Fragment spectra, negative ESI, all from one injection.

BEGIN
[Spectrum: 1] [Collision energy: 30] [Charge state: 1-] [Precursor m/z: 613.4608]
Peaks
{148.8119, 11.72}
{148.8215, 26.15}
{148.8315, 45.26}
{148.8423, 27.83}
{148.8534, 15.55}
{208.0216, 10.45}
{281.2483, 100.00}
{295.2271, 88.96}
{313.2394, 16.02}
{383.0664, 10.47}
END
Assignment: C36H66ClO5-; most likely C36H66O5 as [M+Cl]-. No structure assigned. Likely class: Fatty Acyls. This ion alone may not settle the call. RT 10.4 min.
Peaks: m/z 313.2394 C18H33O4-; m/z 295.2271 C18H31O3-; m/z 281.2483 C18H33O2-

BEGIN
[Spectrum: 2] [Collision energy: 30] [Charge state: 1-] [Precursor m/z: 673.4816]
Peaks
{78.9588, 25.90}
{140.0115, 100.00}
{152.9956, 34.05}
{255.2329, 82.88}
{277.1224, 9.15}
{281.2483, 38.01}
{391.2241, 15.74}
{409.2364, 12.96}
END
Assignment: C37H70O8P-; most likely C37H71O8P as [M-H]-. No structure assigned. Likely class: Glycerophospholipids. RT 11.2 min.
Peaks: m/z 409.2364 C19H38O7P-; m/z 391.2241 C19H36O6P-; m/z 281.2483 C18H33O2-; m/z 277.1224 C19H17O2-; m/z 255.2329 C16H31O2-; m/z 152.9956 C3H6O5P-; m/z 140.0115 C6H4O4-•; m/z 78.9588 O3P-

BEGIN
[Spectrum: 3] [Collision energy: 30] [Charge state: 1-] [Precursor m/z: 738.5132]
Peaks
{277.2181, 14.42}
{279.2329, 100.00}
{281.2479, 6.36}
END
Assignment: C41H73NO8P-; most likely C41H74NO8P as [M-H]-. No structure assigned. Likely class: Glycerophospholipids. RT 10.5 min.
Peaks: m/z 281.2479 C18H33O2-; m/z 279.2329 C18H31O2-; m/z 277.2181 C18H29O2-

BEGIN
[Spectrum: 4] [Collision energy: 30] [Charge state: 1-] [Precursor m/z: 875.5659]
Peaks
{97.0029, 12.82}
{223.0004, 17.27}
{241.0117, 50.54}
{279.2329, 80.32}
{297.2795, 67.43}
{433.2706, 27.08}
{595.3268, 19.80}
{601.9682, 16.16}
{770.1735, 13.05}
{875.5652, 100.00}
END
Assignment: Head-group and chain ions give phosphatidylinositol: PI 18:2_19:0, C46H85O13P, [M-H]-. RT 11.0 min.
Peaks: m/z 875.5652 precursor; m/z 595.3268 C28H52O11P-; m/z 433.2706 C22H42O6P-; m/z 297.2795 C19H37O2-; m/z 279.2329 C18H31O2-; m/z 241.0117 C6H10O8P-; m/z 223.0004 C6H8O7P-

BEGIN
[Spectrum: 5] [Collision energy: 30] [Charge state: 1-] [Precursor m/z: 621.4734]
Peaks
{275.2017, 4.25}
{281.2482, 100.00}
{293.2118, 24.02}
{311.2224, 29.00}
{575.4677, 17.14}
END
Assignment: Tentative composition C37H65O7-. RT 10.5 min.
Peaks: m/z 575.4677 C36H63O5-; m/z 311.2224 C18H31O4-; m/z 293.2118 C18H29O3-; m/z 281.2482 C18H33O2-; m/z 275.2017 C18H27O2-

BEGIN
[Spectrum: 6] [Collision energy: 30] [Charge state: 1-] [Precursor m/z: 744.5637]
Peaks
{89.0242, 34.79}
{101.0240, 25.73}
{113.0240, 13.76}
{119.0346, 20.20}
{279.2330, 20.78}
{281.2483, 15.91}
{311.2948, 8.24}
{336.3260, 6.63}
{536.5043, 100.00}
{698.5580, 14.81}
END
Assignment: Ion formula C41H78NO10-; adduct and structure open. Likely class: Sphingolipids. RT 10.8 min.
Peaks: m/z 698.5580 C40H76NO8-; m/z 536.5043 C34H66NO3-; m/z 336.3260 C22H42NO-; m/z 311.2948 C20H39O2-; m/z 281.2483 C18H33O2-; m/z 279.2330 C18H31O2-; m/z 119.0346 C4H7O4-; m/z 113.0240 C5H5O3-; m/z 101.0240 C4H5O3-; m/z 89.0242 C3H5O3-

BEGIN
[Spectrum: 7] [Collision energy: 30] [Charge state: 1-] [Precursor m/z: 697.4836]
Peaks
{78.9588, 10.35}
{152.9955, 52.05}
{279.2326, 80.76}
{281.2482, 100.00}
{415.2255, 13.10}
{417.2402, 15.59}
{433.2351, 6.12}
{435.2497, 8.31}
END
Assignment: Level 3: PA 18:1_18:2 | C39H71O8P | [M-H]-. RT 10.6 min.
Peaks: m/z 435.2497 C21H40O7P-; m/z 433.2351 C21H38O7P-; m/z 417.2402 C21H38O6P-; m/z 415.2255 C21H36O6P-; m/z 281.2482 C18H33O2-; m/z 279.2326 C18H31O2-; m/z 152.9955 C3H6O5P-; m/z 78.9588 O3P-

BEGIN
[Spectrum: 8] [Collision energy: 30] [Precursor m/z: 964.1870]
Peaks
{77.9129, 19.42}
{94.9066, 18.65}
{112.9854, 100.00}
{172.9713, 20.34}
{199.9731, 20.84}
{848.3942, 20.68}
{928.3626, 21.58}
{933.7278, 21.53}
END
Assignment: Unknown. RT 10.5 min.

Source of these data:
Source: Helicoverpa armigera
Mass spectrometer: Thermo Fusion Tribrid Orbitrap
Preparation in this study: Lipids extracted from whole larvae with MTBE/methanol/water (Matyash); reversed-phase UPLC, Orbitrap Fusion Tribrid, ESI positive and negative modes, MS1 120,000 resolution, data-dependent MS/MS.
Run details: treatment: artificial diet (control); material: whole larvae; method: negative mode; time: early response (0.5-6 h); medium: artificial diet
Title: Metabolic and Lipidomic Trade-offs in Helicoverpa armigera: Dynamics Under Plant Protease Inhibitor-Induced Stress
